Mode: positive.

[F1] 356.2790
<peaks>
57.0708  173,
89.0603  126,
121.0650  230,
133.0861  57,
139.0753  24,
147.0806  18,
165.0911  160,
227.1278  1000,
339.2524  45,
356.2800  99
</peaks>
The ion is C20H38NO4+. Class: Benzene and substituted derivatives. RT = 9.8 min.
Peak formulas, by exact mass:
  356.2800 C20H38NO4+ (precursor)
  227.1278 C12H19O4+ (loss of C8H19N)
  165.0911 C10H13O2+ (loss of C10H25NO2)
  121.0650 C8H9O+
  57.0708 C4H9+

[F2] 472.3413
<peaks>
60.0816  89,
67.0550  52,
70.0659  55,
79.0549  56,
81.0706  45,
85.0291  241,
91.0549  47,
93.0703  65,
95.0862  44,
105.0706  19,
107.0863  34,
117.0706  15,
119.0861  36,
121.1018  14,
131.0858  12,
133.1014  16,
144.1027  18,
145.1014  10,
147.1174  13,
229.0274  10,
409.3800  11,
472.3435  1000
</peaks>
The ion is C29H46NO4+. RT = 9.9 min.
Peak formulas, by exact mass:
  472.3435 C29H46NO4+ (precursor)
  147.1174 C11H15+
  145.1014 C11H13+
  144.1027 C7H14NO2+
  133.1014 C10H13+
  131.0858 C10H11+
  121.1018 C9H13+
  119.0861 C9H11+
  117.0706 C9H9+
  107.0863 C8H11+
  105.0706 C8H9+
  95.0862 C7H11+
  93.0703 C7H9+
  91.0549 C7H7+
  85.0291 C4H5O2+
  81.0706 C6H9+
  79.0549 C6H7+
  70.0659 C4H8N+
  67.0550 C5H7+
  60.0816 C3H10N+

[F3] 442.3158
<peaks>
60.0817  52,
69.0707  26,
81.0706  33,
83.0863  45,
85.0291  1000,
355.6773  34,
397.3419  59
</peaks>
[M+H]+ of CAR 17:2;O2, C24H43NO6 (rule-based lipid annotation). Only the carbons, unsaturation and extra oxygens of the chain are known. RT = 9.9 min.
Peak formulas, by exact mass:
  85.0291 C4H5O2+
  83.0863 C6H11+
  60.0817 C3H10N+

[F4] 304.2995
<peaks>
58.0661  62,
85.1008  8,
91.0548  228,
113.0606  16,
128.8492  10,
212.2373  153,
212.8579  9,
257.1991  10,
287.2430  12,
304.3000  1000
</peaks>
[M]+ of C21H38N: Benzododecinium, CCCCCCCCCCCC[N+](C)(C)Cc1ccccc1, or an isomer much like it. Class: Benzene and substituted derivatives. RT = 9.9 min.
Possible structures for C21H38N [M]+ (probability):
  Benzododecinium, CCCCCCCCCCCC[N+](C)(C)Cc1ccccc1: 0.48
  something else: 0.52
Peak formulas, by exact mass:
  304.3000 C21H38N+ (precursor)
  212.2373 C14H30N+ (loss of C7H8)
  91.0548 C7H7+
  58.0661 C3H8N+

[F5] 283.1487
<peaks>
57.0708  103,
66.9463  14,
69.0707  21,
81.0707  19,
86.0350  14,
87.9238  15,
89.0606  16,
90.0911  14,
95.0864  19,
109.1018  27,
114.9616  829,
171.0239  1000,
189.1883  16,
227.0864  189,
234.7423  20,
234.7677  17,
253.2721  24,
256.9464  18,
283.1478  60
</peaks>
C12H28O3PS+; most likely C12H27O3PS as [M+H]+. No structure assigned. RT = 9.9 min.
Possible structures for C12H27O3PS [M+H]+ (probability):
  CCCCOP(=S)(OCCCC)OCCCC: 0.12
  1-[butoxy(butylsulfanyl)phosphoryl]oxybutane, CCCCOP(=O)(OCCCC)SCCCC: 0.10
  CC(C)COP(=O)(OCC(C)C)SCC(C)C: 0.05
  something else: 0.73
Peak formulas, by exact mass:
  283.1478 C12H28O3PS+ (precursor)
  171.0239 C4H12O3PS+ (loss of C8H16)
  114.9616 H4O3PS+ (loss of C12H24)
  57.0708 C4H9+

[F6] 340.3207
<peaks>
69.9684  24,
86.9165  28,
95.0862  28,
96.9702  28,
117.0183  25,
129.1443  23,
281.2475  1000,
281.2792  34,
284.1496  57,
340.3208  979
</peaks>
The ion is C21H42NO2+. RT = 9.9 min.
Peak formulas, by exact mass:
  340.3208 C21H42NO2+ (precursor)
  281.2475 C18H33O2+ (loss of C3H9N)

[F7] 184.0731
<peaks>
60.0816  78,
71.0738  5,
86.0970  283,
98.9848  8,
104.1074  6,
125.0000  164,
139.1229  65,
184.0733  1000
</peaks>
The ion is C5H15NO4P+. RT = 10.0 min.
Peak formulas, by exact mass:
  125.0000 C2H6O4P+ (loss of C3H9N)
  86.0970 C5H12N+ (loss of H3PO4)
  60.0816 C3H10N+ (loss of C2H5O4P)

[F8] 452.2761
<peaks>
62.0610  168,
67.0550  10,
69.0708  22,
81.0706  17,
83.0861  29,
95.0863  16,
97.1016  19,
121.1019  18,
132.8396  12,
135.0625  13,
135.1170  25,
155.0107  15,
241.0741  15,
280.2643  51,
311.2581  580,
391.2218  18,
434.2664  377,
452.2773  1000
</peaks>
Fragments are those of a lysophosphatidylethanolamine. Mass fits LPE 16:1, C21H42NO7P, as [M+H]+. RT = 10.0 min.
Peak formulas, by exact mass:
  452.2773 C21H43NO7P+ (precursor)
  311.2581 C19H35O3+ (loss of C2H8NO4P)
  280.2643 C18H34NO+ (loss of C3H9O6P)
  135.1170 C10H15+
  83.0861 C6H11+
  62.0610 C2H8NO+

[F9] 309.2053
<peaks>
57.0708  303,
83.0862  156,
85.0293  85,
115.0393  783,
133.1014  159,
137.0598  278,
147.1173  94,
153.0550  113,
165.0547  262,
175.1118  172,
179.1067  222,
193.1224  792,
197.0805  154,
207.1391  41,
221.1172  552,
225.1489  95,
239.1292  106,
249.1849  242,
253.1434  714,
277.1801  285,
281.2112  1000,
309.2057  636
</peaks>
The ion is C18H29O4+. RT = 10.0 min.
Peak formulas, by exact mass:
  309.2057 C18H29O4+ (precursor)
  281.2112 C17H29O3+ (loss of CO)
  277.1801 C17H25O3+ (loss of CH4O)
  249.1849 C16H25O2+ (loss of C2H4O2)
  239.1292 C13H19O4+ (loss of C5H10)
  225.1489 C13H21O3+ (loss of C5H8O)
  221.1172 C13H17O3+ (loss of C5H12O)
  207.1391 C13H19O2+ (loss of C5H10O2)
  193.1224 C12H17O2+ (loss of C6H12O2)
  179.1067 C11H15O2+ (loss of C7H14O2)
  175.1118 C12H15O+ (loss of C6H14O3)
  165.0547 C9H9O3+ (loss of C9H20O)
  153.0550 C8H9O3+ (loss of C10H20O)
  147.1173 C11H15+ (loss of C7H14O4)
  137.0598 C8H9O2+ (loss of C10H20O2)
  133.1014 C10H13+ (loss of C8H16O4)
  115.0393 C5H7O3+ (loss of C13H22O)
  85.0293 C4H5O2+
  83.0862 C6H11+
  57.0708 C4H9+

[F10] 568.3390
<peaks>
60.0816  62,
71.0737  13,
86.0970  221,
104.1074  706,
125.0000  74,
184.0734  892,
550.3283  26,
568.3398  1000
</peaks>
[M+H]+ of LPC 22:6, C30H50NO7P (rule-based lipid annotation). RT = 10.0 min.
Peak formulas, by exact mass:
  568.3398 C30H51NO7P+ (precursor)
  125.0000 C2H6O4P+
  104.1074 C5H14NO+
  86.0970 C5H12N+
  60.0816 C3H10N+

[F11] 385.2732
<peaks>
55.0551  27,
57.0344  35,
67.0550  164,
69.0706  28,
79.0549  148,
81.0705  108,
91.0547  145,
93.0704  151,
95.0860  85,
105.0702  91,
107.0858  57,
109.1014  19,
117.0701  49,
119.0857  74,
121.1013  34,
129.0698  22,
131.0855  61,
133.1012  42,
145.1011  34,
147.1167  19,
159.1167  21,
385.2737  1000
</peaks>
The ion is C25H37O3+. RT = 10.1 min.
Peak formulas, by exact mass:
  385.2737 C25H37O3+ (precursor)
  159.1167 C12H15+
  147.1167 C11H15+
  145.1011 C11H13+
  133.1012 C10H13+
  131.0855 C10H11+
  129.0698 C10H9+
  121.1013 C9H13+
  119.0857 C9H11+
  117.0701 C9H9+
  109.1014 C8H13+
  107.0858 C8H11+
  105.0702 C8H9+
  95.0860 C7H11+
  93.0704 C7H9+
  91.0547 C7H7+
  81.0705 C6H9+
  79.0549 C6H7+
  69.0706 C5H9+
  67.0550 C5H7+
  57.0344 C3H5O+
  55.0551 C4H7+

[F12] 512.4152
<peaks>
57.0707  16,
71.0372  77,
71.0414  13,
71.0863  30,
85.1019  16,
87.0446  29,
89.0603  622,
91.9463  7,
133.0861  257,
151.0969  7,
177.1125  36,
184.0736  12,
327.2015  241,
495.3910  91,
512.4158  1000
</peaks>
C26H58NO8+; most likely C26H54O8 as [M+NH4]+. No structure assigned. RT = 10.1 min.
Possible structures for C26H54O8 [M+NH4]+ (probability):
  Dodecylheptaglycol, CCCCCCCCCCCCOCCOCCOCCOCCOCCOCCOCCO: 0.30
  CCCCCCCCCCC(C)OCCOCCOCCOCCOCCOCCOCCO (in silico): 0.05
  something else: 0.65
Peak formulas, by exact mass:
  512.4158 C26H58NO8+ (precursor)
  495.3910 C26H55O8+ (loss of NH3)
  327.2015 C14H31O8+ (loss of C12H27N)
  177.1125 C8H17O4+
  133.0861 C6H13O3+
  89.0603 C4H9O2+
  87.0446 C4H7O2+
  71.0863 C5H11+

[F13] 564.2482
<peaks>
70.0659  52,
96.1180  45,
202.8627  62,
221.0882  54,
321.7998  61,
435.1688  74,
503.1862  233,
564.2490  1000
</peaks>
Unknown. RT = 10.1 min

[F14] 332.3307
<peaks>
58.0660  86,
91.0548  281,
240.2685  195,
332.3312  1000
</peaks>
[M]+ of C23H42N: Benzyl-dimethyl-tetradecylammonium, CCCCCCCCCCCCCC[N+](C)(C)Cc1ccccc1, or an isomer much like it. RT = 10.1 min.
Possible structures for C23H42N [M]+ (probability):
  Benzyl-dimethyl-tetradecylammonium, CCCCCCCCCCCCCC[N+](C)(C)Cc1ccccc1: 0.97
  something else: 0.03
Peak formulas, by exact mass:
  332.3312 C23H42N+ (precursor)
  91.0548 C7H7+
  58.0660 C3H8N+

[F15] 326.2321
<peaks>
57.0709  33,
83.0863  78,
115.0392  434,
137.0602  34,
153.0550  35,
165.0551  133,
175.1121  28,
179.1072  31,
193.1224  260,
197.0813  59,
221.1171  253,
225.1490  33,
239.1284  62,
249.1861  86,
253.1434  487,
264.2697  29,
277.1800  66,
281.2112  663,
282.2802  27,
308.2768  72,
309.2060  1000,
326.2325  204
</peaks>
C18H32NO4+; most likely C18H28O4 as [M+NH4]+. No structure assigned. RT = 10.1 min.
Peak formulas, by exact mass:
  326.2325 C18H32NO4+ (precursor)
  309.2060 C18H29O4+ (loss of NH3)
  281.2112 C17H29O3+ (loss of CH3NO)
  277.1800 C17H25O3+ (loss of CH7NO)
  253.1434 C14H21O4+ (loss of C4H11N)
  249.1861 C16H25O2+ (loss of C2H7NO2)
  239.1284 C13H19O4+ (loss of C5H13N)
  197.0813 C10H13O4+ (loss of C8H19N)
  193.1224 C12H17O2+ (loss of C6H15NO2)
  165.0551 C9H9O3+ (loss of C9H23NO)
  115.0392 C5H7O3+
  83.0863 C6H11+

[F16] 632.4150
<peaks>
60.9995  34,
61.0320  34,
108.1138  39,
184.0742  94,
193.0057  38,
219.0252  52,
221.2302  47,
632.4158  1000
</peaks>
Not annotated. RT = 10.1 min

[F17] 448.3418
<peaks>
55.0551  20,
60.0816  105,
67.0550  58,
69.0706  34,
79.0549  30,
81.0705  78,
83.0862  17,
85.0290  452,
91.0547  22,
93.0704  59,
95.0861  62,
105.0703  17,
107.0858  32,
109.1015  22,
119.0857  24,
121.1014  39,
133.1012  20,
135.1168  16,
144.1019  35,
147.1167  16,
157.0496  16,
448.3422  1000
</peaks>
Lipid CAR 20:4 (C27H45NO4, [M+H]+), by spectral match. The chain is known only by its carbons and double bonds. RT = 10.2 min.
Peak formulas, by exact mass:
  448.3422 C27H46NO4+ (precursor)
  157.0496 C7H9O4+
  147.1167 C11H15+
  144.1019 C7H14NO2+
  135.1168 C10H15+
  133.1012 C10H13+
  121.1014 C9H13+
  119.0857 C9H11+
  109.1015 C8H13+
  107.0858 C8H11+
  105.0703 C8H9+
  95.0861 C7H11+
  93.0704 C7H9+
  91.0547 C7H7+
  85.0290 C4H5O2+
  83.0862 C6H11+
  81.0705 C6H9+
  79.0549 C6H7+
  69.0706 C5H9+
  67.0550 C5H7+
  60.0816 C3H10N+
  55.0551 C4H7+

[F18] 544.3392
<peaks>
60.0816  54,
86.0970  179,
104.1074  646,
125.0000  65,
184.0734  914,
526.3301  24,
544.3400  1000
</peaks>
Level 3: LPC 20:4 | C28H50NO7P | [M+H]+. RT = 10.2 min.
Peak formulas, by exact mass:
  544.3400 C28H51NO7P+ (precursor)
  125.0000 C2H6O4P+
  104.1074 C5H14NO+
  86.0970 C5H12N+
  60.0816 C3H10N+

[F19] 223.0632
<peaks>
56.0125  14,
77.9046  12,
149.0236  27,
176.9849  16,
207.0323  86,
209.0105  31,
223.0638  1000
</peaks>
Unknown. RT = 10.2 min

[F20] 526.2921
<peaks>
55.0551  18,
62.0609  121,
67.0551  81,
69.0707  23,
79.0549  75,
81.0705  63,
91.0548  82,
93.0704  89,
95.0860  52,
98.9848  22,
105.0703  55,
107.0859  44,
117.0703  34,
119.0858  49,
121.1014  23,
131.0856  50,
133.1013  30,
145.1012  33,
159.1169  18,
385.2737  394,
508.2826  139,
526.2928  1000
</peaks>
Lipid: LPE 22:6 (C27H44NO7P, [M+H]+). RT = 10.2 min.
Peak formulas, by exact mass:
  526.2928 C27H45NO7P+ (precursor)
  508.2826 C27H43NO6P+ (loss of H2O)
  159.1169 C12H15+
  145.1012 C11H13+
  133.1013 C10H13+
  131.0856 C10H11+
  121.1014 C9H13+
  119.0858 C9H11+
  117.0703 C9H9+
  107.0859 C8H11+
  105.0703 C8H9+
  98.9848 H4O4P+
  95.0860 C7H11+
  93.0704 C7H9+
  91.0548 C7H7+
  81.0705 C6H9+
  79.0549 C6H7+
  69.0707 C5H9+
  67.0551 C5H7+
  62.0609 C2H8NO+
  55.0551 C4H7+

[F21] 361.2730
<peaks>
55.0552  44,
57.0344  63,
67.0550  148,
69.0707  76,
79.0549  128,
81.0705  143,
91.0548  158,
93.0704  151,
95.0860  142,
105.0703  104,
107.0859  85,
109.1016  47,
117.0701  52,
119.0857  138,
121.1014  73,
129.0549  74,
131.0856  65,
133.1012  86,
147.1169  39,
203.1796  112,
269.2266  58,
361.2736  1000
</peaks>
The ion is C23H37O3+. RT = 10.3 min.
Peak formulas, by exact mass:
  361.2736 C23H37O3+ (precursor)
  269.2266 C20H29+ (loss of C3H8O3)
  203.1796 C15H23+ (loss of C8H14O3)
  147.1169 C11H15+
  133.1012 C10H13+
  131.0856 C10H11+
  129.0549 C6H9O3+
  121.1014 C9H13+
  119.0857 C9H11+
  117.0701 C9H9+
  109.1016 C8H13+
  107.0859 C8H11+
  105.0703 C8H9+
  95.0860 C7H11+
  93.0704 C7H9+
  91.0548 C7H7+
  81.0705 C6H9+
  79.0549 C6H7+
  69.0707 C5H9+
  67.0550 C5H7+
  57.0344 C3H5O+
  55.0552 C4H7+

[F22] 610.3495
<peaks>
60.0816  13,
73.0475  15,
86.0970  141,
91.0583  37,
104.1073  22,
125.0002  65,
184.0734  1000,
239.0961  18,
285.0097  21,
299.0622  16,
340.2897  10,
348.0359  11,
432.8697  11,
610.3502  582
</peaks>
[M+H]+ of PC 24:6, C32H52NO8P (rule-based lipid annotation). RT = 10.3 min.
Peak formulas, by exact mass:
  610.3502 C32H53NO8P+ (precursor)
  125.0002 C2H6O4P+
  86.0970 C5H12N+

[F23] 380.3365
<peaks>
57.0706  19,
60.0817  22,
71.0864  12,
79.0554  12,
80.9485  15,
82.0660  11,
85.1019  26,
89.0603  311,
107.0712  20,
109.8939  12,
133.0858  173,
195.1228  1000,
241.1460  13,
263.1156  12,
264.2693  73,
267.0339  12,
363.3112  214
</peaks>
[M+NH4]+ of C20H42O5: 3,6,9,12-Tetraoxatetracosan-1-ol, CCCCCCCCCCCCOCCOCCOCCOCCO, or an isomer much like it. RT = 10.4 min.
Possible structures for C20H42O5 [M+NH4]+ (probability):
  3,6,9,12-Tetraoxatetracosan-1-ol, CCCCCCCCCCCCOCCOCCOCCOCCO: 0.39
  2-[2-[2-[2-(3-methylundecoxy)ethoxy]ethoxy]ethoxy]ethanol, CCCCCCCCC(C)CCOCCOCCOCCOCCO: 0.04
  something else: 0.57
Peak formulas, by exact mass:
  363.3112 C20H43O5+ (loss of NH3)
  264.2693 C18H34N+ (loss of C2H12O5)
  195.1228 C8H19O5+ (loss of C12H27N)

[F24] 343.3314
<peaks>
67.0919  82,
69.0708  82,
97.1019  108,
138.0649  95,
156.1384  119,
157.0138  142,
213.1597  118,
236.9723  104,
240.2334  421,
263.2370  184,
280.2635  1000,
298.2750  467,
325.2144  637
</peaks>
The ion is C20H43N2O2+. RT = 10.4 min.
Peak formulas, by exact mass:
  298.2750 C18H36NO2+ (loss of C2H7N)
  280.2635 C18H34NO+ (loss of C2H9NO)
  240.2334 C15H30NO+ (loss of C5H13NO)
  156.1384 C9H18NO+ (loss of C11H25NO)
  97.1019 C7H13+
  69.0708 C5H9+

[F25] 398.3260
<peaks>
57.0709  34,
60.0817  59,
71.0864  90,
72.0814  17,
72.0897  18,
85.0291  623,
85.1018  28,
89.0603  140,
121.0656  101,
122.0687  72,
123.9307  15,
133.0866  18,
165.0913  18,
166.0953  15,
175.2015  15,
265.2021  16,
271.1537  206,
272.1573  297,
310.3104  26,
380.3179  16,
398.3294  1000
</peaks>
The ion is C23H44NO4+. RT = 10.4 min.
Peak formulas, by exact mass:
  398.3294 C23H44NO4+ (precursor)
  121.0656 C8H9O+
  85.1018 C6H13+
  85.0291 C4H5O2+
  71.0864 C5H11+
  60.0817 C3H10N+
  57.0709 C4H9+

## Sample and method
Organism: Mus musculus
Mass spectrometer: Q Exactive
Preparation in this study: Mouse whole brain chloroform lipid extract diluted 3x; reverse phase LC, Q Exactive, positive electrospray, MS/MS with inclusion list at several collision energies.
Run details: extract: chloroform lipid extract, 3x diluted; method: reverse phase LC, Q Exactive, positive mode; material: whole brain; genotype: wild type
Project: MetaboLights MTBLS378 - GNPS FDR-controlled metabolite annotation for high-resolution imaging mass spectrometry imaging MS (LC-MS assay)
Keywords: GNPS Metabolomics MetaboLights
Repository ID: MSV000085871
